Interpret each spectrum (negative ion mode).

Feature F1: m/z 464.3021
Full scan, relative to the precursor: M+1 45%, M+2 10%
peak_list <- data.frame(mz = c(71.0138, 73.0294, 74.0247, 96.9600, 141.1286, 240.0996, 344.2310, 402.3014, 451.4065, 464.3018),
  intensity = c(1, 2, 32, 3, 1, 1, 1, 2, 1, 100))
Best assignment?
[M-H]- of C26H43NO6: glycocholic acid, CC(CCC(=O)NCC(=O)O)C1CCC2C3C(O)CC4CC(O)CCC4(C)C3CC(O)C12C, or an isomer much like it. Class: Steroids and steroid derivatives. RT 11.6 min. CE 30.
Fragment ions: m/z 73.0294 C3H5O2-; m/z 74.0247 C2H4NO2-; m/z 402.3014 C25H40NO3- loss of CH2O3; m/z 464.3018 C26H42NO6- precursor
Candidates for C26H43NO6 [M-H]-, with the chance of each: glycocholic acid, CC(CCC(=O)NCC(=O)O)C1CCC2C3C(O)CC4CC(O)CCC4(C)C3CC(O)C12C (0.14); glycohyocholic acid, CC(CCC(=O)NCC(=O)O)C1CCC2C3C(O)C(O)C4CC(O)CCC4(C)C3CCC12C (0.09); CC(CCC(=O)NCC(=O)O)C1CCC2C3CC(O)C4CC(O)CCC4(C)C3CC(O)C12C (0.07); CC(CCC(=O)NCC(=O)O)C1CCC2C3(O)CCC4CC(O)CCC4(C)C3CC(O)C12C (0.06); CC(CCC(=O)NCC(=O)O)C1CCC2C3CC(O)C4(O)CC(O)CCC4(C)C3CCC12C (0.05); none of these (0.59)

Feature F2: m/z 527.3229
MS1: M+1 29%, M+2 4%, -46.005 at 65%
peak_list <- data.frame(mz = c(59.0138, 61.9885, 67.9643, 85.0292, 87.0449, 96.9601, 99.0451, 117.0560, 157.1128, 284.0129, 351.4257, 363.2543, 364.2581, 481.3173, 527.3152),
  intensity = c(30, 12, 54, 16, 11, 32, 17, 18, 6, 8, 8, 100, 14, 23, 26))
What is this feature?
The ion is C28H47O9-. Class: Steroids and steroid derivatives. RT 11.5 min. CE 30.
Fragment ions: m/z 59.0138 C2H3O2-; m/z 85.0292 C4H5O2-; m/z 87.0449 C4H7O2-; m/z 99.0451 C5H7O2-; m/z 117.0560 C5H9O3-; m/z 363.2543 C22H35O4-; m/z 481.3173 C27H45O7- loss of CH2O2

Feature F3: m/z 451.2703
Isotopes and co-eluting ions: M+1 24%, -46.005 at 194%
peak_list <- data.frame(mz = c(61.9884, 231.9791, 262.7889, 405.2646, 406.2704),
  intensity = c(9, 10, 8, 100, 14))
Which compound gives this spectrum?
The ion is C25H39O7-. RT 11.2 min. CE 30.
Fragment ions: m/z 405.2646 C24H37O5- loss of CH2O2

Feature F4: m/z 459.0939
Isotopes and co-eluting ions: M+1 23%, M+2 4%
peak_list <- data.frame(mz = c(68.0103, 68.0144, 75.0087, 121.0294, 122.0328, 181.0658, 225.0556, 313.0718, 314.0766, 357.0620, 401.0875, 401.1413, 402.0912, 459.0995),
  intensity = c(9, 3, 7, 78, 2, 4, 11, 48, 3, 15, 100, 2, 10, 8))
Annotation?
Likely formula C22H20O11 ([M-H]-, ion C22H19O11-). RT 11.6 min. CE 30.
Fragment ions: m/z 75.0087 C2H3O3-; m/z 121.0294 C7H5O2-; m/z 225.0556 C14H9O3-; m/z 313.0718 C17H13O6-; m/z 357.0620 C18H13O8-; m/z 401.0875 C20H17O9- loss of C2H2O2

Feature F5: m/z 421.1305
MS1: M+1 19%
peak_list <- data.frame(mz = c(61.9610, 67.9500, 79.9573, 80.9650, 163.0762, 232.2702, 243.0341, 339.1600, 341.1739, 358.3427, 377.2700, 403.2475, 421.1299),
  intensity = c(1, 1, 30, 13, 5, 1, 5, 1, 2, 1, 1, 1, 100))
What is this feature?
Likely formula C19H28O7S ([M+Na-2H]-, ion C19H26NaO7S-). Class: Benzopyrans. Another ion of the same compound would help confirm this. RT 11.4 min. CE 30.
Fragment ions: m/z 80.9650 HO3S-; m/z 163.0762 C10H11O2-; m/z 341.1739 C19H26NaO4- loss of SO3; m/z 421.1299 C19H26NaO7S- precursor

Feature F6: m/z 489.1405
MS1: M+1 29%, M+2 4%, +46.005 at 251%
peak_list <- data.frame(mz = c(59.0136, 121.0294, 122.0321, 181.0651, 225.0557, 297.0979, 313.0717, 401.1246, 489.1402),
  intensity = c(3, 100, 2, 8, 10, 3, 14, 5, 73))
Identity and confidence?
The ion is C24H25O11-. RT 11.5 min. CE 30.
Fragment ions: m/z 121.0294 C7H5O2-; m/z 181.0651 C13H9O-; m/z 225.0557 C14H9O3-; m/z 313.0717 C17H13O6-; m/z 401.1246 C21H21O8- loss of C3H4O3; m/z 489.1402 C24H25O11- precursor
Candidates for C24H26O11 [M-H]-, with the chance of each: O=C(OCCO)c1ccc(C(=O)OCCOC(=O)c2ccc(C(=O)OCCOCCO)cc2)cc1 (0.13); none of these (0.87)

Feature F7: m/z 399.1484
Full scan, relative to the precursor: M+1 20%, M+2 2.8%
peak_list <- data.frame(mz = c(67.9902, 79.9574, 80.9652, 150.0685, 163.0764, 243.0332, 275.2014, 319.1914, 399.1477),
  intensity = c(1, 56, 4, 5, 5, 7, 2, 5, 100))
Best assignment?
Likely formula C19H28O7S ([M-H]-, ion C19H27O7S-). Class: Benzopyrans. RT 11.3 min. CE 30.
Fragment ions: m/z 80.9652 HO3S-; m/z 163.0764 C10H11O2-; m/z 243.0332 C10H11O5S-; m/z 319.1914 C19H27O4- loss of SO3; m/z 399.1477 C19H27O7S- precursor
Candidates for C19H28O7S [M-H]-, with the chance of each: Cc1c(C)c2c(c(C)c1OS(=O)(=O)O)CCC(C)(CCCC(C)C(=O)O)O2 (in silico) (0.23); none of these (0.77)

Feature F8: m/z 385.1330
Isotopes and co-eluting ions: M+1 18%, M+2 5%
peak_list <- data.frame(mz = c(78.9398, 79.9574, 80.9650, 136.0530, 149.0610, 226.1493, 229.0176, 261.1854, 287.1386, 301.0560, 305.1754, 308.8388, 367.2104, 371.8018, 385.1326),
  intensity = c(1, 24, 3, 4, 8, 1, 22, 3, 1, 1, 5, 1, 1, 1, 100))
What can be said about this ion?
Likely formula C18H26O7S ([M-H]-, ion C18H25O7S-). Class: Benzopyrans. RT 11.1 min. CE 30.
Fragment ions: m/z 80.9650 HO3S-; m/z 136.0530 C8H8O2-•; m/z 149.0610 C9H9O2-; m/z 229.0176 C9H9O5S-; m/z 261.1854 C17H25O2-; m/z 305.1754 C18H25O4- loss of SO3; m/z 385.1326 C18H25O7S- precursor
Candidates for C18H26O7S [M-H]-, with the chance of each: Cc1c(OS(=O)(=O)O)cc2c(c1C)OC(C)(CCCC(C)C(=O)O)CC2 (in silico) (0.20); none of these (0.80)

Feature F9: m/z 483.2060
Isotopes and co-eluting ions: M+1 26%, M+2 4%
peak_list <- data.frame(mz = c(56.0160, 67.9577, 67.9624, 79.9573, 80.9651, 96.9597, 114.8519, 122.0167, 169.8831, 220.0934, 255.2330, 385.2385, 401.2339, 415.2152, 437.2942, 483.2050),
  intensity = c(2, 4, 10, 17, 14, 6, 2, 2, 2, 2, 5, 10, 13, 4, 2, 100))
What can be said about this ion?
Ion formula probably C24H35O8S-. RT 11.5 min. CE 30.
Fragment ions: m/z 80.9651 HO3S-; m/z 96.9597 HO4S-; m/z 220.0934 C13H16OS-•; m/z 255.2330 C16H31O2-; m/z 385.2385 C24H33O4- loss of H2O4S; m/z 401.2339 C24H33O5- loss of H2O3S; m/z 483.2050 C24H35O8S- precursor

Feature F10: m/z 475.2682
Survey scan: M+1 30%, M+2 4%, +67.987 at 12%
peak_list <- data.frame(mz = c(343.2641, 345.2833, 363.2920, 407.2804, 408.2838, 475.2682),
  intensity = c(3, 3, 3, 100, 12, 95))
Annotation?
The ion is C25H40NaO7-. Another ion of the same compound would help confirm this. RT 11.1 min. CE 30.
Fragment ions: m/z 407.2804 C24H39O5- loss of CHNaO2; m/z 475.2682 C25H40NaO7- precursor

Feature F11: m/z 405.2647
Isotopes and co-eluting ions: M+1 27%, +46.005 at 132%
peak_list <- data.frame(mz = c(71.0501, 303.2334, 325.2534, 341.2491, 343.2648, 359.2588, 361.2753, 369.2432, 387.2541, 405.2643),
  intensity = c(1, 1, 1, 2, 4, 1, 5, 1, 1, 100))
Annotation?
The ion is C24H37O5-. Class: Steroids and steroid derivatives. RT 11.6 min. CE 30.
Fragment ions: m/z 71.0501 C4H7O-; m/z 303.2334 C20H31O2-; m/z 325.2534 C23H33O- loss of CH4O4; m/z 341.2491 C23H33O2- loss of CH2O2 + H2O; m/z 343.2648 C23H35O2- loss of CH2O3; m/z 359.2588 C23H35O3- loss of CH2O2; m/z 361.2753 C23H37O3- loss of CO2; m/z 369.2432 C24H33O3- loss of 2 H2O; m/z 387.2541 C24H35O4- loss of H2O; m/z 405.2643 C24H37O5- precursor

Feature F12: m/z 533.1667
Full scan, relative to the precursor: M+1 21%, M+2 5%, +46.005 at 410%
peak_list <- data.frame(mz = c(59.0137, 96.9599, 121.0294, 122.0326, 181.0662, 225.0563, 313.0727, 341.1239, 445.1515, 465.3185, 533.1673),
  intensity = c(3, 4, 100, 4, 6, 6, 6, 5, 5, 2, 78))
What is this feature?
The ion is C26H29O12-. RT 11.6 min. CE 30.
Fragment ions: m/z 121.0294 C7H5O2-; m/z 181.0662 C13H9O-; m/z 225.0563 C14H9O3-; m/z 341.1239 C16H21O8-; m/z 445.1515 C23H25O9- loss of C3H4O3; m/z 533.1673 C26H29O12- precursor

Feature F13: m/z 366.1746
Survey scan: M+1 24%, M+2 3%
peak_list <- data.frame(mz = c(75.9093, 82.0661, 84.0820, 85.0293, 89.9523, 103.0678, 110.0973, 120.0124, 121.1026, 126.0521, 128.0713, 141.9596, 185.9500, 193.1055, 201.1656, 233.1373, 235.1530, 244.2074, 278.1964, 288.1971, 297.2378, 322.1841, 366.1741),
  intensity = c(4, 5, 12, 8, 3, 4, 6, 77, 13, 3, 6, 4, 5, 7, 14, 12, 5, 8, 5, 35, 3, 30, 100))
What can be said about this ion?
Likely formula C19H29NO4S ([M-H]-, ion C19H28NO4S-). Class: Carboxylic acids and derivatives. RT 11.6 min. CE 30.
Fragment ions: m/z 82.0661 C5H8N-; m/z 84.0820 C5H10N-; m/z 85.0293 C4H5O2-; m/z 110.0973 C7H12N-; m/z 120.0124 C3H6NO2S-; m/z 121.1026 C9H13-; m/z 128.0713 C6H10NO2-; m/z 141.9596 C4NO3S-; m/z 193.1055 C12H17S-; m/z 201.1656 C15H21-; m/z 233.1373 C15H21S-; m/z 235.1530 C15H23S-; m/z 244.2074 C17H26N-; m/z 288.1971 C18H26NO2- loss of CH2O2S; m/z 322.1841 C18H28NO2S- loss of CO2; m/z 366.1741 C19H28NO4S- precursor

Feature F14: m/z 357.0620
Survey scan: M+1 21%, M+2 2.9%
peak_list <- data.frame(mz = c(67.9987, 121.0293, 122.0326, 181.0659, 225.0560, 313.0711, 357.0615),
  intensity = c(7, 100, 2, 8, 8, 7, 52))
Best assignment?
Likely formula C18H14O8 ([M-H]-, ion C18H13O8-). RT 11.1 min. CE 30.
Fragment ions: m/z 121.0293 C7H5O2-; m/z 181.0659 C13H9O-; m/z 225.0560 C14H9O3-; m/z 313.0711 C17H13O6- loss of CO2; m/z 357.0615 C18H13O8- precursor
Candidates for C18H14O8 [M-H]-, with the chance of each: 4-[2-(4-carboxybenzoyl)oxyethoxycarbonyl]benzoic acid, O=C(O)c1ccc(C(=O)OCCOC(=O)c2ccc(C(=O)O)cc2)cc1 (0.30); 3-[2-(3-carboxybenzoyl)oxyethoxycarbonyl]benzoic acid, O=C(O)c1cccc(C(=O)OCCOC(=O)c2cccc(C(=O)O)c2)c1 (0.05); none of these (0.65)

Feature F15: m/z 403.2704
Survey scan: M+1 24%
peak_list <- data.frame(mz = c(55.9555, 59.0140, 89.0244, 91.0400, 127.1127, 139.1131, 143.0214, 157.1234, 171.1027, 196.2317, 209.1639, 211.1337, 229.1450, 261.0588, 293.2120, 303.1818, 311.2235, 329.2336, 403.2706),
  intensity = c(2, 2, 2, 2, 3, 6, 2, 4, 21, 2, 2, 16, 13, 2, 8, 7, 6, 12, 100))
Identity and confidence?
The ion is C21H39O7-. Class: Fatty Acyls. RT 11.1 min. CE 30.
Fragment ions: m/z 59.0140 C2H3O2-; m/z 89.0244 C3H5O3-; m/z 91.0400 C3H7O3-; m/z 127.1127 C8H15O-; m/z 139.1131 C9H15O-; m/z 157.1234 C9H17O2-; m/z 171.1027 C9H15O3-; m/z 211.1337 C12H19O3-; m/z 229.1450 C12H21O4-; m/z 293.2120 C18H29O3-; m/z 303.1818 C15H27O6-; m/z 311.2235 C18H31O4- loss of C3H8O3; m/z 329.2336 C18H33O5- loss of C3H6O2; m/z 403.2706 C21H39O7- precursor

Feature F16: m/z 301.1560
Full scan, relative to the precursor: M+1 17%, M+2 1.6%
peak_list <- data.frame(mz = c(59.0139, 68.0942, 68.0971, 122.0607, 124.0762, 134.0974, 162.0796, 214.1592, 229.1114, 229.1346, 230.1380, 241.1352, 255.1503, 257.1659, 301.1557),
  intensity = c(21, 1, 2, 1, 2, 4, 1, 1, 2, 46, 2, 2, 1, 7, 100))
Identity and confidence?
Likely formula C17H22N2O3 ([M-H]-, ion C17H21N2O3-). Class: Tetrapyrroles and derivatives. RT 11.5 min. CE 30.
Fragment ions: m/z 59.0139 C2H3O2-; m/z 134.0974 C9H12N-; m/z 229.1346 C14H17N2O- loss of C3H4O2; m/z 257.1659 C16H21N2O- loss of CO2; m/z 301.1557 C17H21N2O3- precursor
Candidates for C17H22N2O3 [M-H]-, with the chance of each: CCC1=C(C)C(=O)NC1=Cc1[nH]c(C)c(CCC(=O)O)c1C (0.06); CCC1=C(CC)C(=Cc2[nH]cc(CCC(=O)O)c2C)NC1=O (0.04); CCC1=C(C)C(=O)NC1=Cc1cc(C)c(CCCC(=O)O)[nH]1 (0.04); none of these (0.86)

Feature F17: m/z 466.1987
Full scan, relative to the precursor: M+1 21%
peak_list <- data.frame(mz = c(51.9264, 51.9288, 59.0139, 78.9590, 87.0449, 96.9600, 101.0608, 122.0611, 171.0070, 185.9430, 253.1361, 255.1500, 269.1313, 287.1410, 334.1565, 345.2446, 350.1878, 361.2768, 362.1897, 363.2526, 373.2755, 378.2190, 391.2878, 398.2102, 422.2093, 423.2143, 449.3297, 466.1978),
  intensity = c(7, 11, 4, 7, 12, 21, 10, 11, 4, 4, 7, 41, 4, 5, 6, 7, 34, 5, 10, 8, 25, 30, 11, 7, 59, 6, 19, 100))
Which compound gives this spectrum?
Likely formula C25H29N3O6 ([M-H]-, ion C25H28N3O6-). RT 11.2 min. CE 30.
Fragment ions: m/z 59.0139 C2H3O2-; m/z 87.0449 C4H7O2-; m/z 101.0608 C5H9O2-; m/z 122.0611 C7H8NO-; m/z 255.1500 C16H19N2O-; m/z 334.1565 C20H20N3O2-; m/z 350.1878 C21H24N3O2-; m/z 362.1897 C24H26O3-•; m/z 378.2190 C23H28N3O2- loss of C2O4; m/z 422.2093 C24H28N3O4- loss of CO2; m/z 466.1978 C25H28N3O6- precursor

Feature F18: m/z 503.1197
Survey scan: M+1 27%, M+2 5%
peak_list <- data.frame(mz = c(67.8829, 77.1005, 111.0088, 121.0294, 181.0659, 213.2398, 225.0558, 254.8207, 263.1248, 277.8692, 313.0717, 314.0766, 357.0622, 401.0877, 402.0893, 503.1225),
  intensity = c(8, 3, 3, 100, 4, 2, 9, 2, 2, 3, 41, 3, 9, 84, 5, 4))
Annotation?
The ion is C24H23O12-. RT 11.6 min. CE 30.
Fragment ions: m/z 121.0294 C7H5O2-; m/z 181.0659 C13H9O-; m/z 225.0558 C14H9O3-; m/z 313.0717 C17H13O6-; m/z 357.0622 C18H13O8-; m/z 401.0877 C20H17O9-; m/z 503.1225 C24H23O12- precursor

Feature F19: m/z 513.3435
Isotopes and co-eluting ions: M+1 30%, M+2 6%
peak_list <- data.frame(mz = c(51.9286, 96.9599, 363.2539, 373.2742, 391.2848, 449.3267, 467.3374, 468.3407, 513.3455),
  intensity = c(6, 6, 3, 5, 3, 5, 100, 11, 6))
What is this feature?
The ion is C28H49O8-. Class: Steroids and steroid derivatives. RT 11.2 min. CE 30.
Fragment ions: m/z 449.3267 C27H45O5- loss of CH2O2 + H2O; m/z 467.3374 C27H47O6- loss of CH2O2; m/z 513.3455 C28H49O8- precursor

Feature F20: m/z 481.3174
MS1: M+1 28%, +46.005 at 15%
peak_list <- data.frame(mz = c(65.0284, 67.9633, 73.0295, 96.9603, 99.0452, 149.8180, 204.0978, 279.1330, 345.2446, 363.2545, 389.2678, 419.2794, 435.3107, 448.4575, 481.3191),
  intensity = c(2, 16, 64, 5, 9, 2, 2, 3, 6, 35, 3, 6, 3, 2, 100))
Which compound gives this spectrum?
Likely formula C27H46O7 ([M-H]-, ion C27H45O7-). Class: Steroids and steroid derivatives. RT 11.3 min. CE 30.
Fragment ions: m/z 73.0295 C3H5O2-; m/z 99.0452 C5H7O2-; m/z 363.2545 C22H35O4-; m/z 419.2794 C25H39O5- loss of C2H6O2; m/z 435.3107 C26H43O5- loss of CH2O2; m/z 481.3191 C27H45O7- precursor
Candidates for C27H46O7 [M-H]-, with the chance of each: CC(O)C1CCC2(O)C3CCC4CC(OCC5OC(O)CC(O)C5O)CCC4(C)C3CCC12C (0.04); CC(C(=O)O)C(O)CC(O)C(C)C1CCC2C3C(O)CC4CC(O)CCC4(C)C3CC(O)C12C (in silico) (0.03); CC(CCC(O)C(C)C(=O)O)C1CCC2C3C(O)CC4CC(O)CC(O)C4(C)C3CC(O)C12C (0.03); none of these (0.90)

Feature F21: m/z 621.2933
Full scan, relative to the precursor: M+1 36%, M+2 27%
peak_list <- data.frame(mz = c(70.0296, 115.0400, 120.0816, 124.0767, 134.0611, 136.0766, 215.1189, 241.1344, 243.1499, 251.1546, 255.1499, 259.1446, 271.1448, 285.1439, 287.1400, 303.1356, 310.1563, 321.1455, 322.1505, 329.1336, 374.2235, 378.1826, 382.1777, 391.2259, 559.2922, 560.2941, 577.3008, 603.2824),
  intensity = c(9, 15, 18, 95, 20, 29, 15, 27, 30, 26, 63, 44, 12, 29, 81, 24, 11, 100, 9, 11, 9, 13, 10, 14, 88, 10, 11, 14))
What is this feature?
Likely formula C33H42N4O8 ([M-H]-, ion C33H41N4O8-). Class: Tetrapyrroles and derivatives. RT 11.6 min. CE 30.
Fragment ions: m/z 70.0296 C3H4NO-; m/z 115.0400 C5H7O3-; m/z 120.0816 C8H10N-; m/z 124.0767 C7H10NO-; m/z 134.0611 C8H8NO-; m/z 136.0766 C8H10NO-; m/z 215.1189 C13H15N2O-; m/z 241.1344 C15H17N2O-; m/z 243.1499 C15H19N2O-; m/z 251.1546 C17H19N2-; m/z 255.1499 C16H19N2O-; m/z 259.1446 C15H19N2O2-; m/z 271.1448 C16H19N2O2-; m/z 287.1400 C16H19N2O3-; m/z 303.1356 C16H19N2O4-; m/z 310.1563 C18H20N3O2-; m/z 321.1455 C16H21N2O5-; m/z 329.1336 C26H17-; m/z 374.2235 C24H28N3O-; m/z 378.1826 C22H24N3O3-; m/z 382.1777 C21H24N3O4-; m/z 391.2259 C24H29N3O2-•; m/z 559.2922 C32H39N4O5- loss of CH2O3; m/z 577.3008 C32H41N4O6- loss of CO2; m/z 603.2824 C33H39N4O7- loss of H2O

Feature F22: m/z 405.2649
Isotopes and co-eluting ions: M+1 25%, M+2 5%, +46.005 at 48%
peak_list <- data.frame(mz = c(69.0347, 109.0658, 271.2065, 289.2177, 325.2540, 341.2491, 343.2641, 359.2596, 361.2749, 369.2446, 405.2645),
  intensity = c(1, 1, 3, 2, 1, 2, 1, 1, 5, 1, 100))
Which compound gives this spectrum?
Formula C24H38O5, ion [M-H]-. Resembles 3-Dehydrocholic acid (CC(CCC(=O)O)C1CCC2C3C(O)CC4CC(=O)CCC4(C)C3CC(O)C12C) but not peak for peak; possibly an isomer. Compound class: Steroids and steroid derivatives. RT 11.1 min. CE 30.
Fragment ions: m/z 271.2065 C19H27O-; m/z 289.2177 C19H29O2-; m/z 325.2540 C23H33O- loss of CH4O4; m/z 341.2491 C23H33O2- loss of CH2O2 + H2O; m/z 343.2641 C23H35O2- loss of CH2O3; m/z 359.2596 C23H35O3- loss of CH2O2; m/z 361.2749 C23H37O3- loss of CO2; m/z 405.2645 C24H37O5- precursor

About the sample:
Instrument: Thermo Scientific Q Exactive Plus
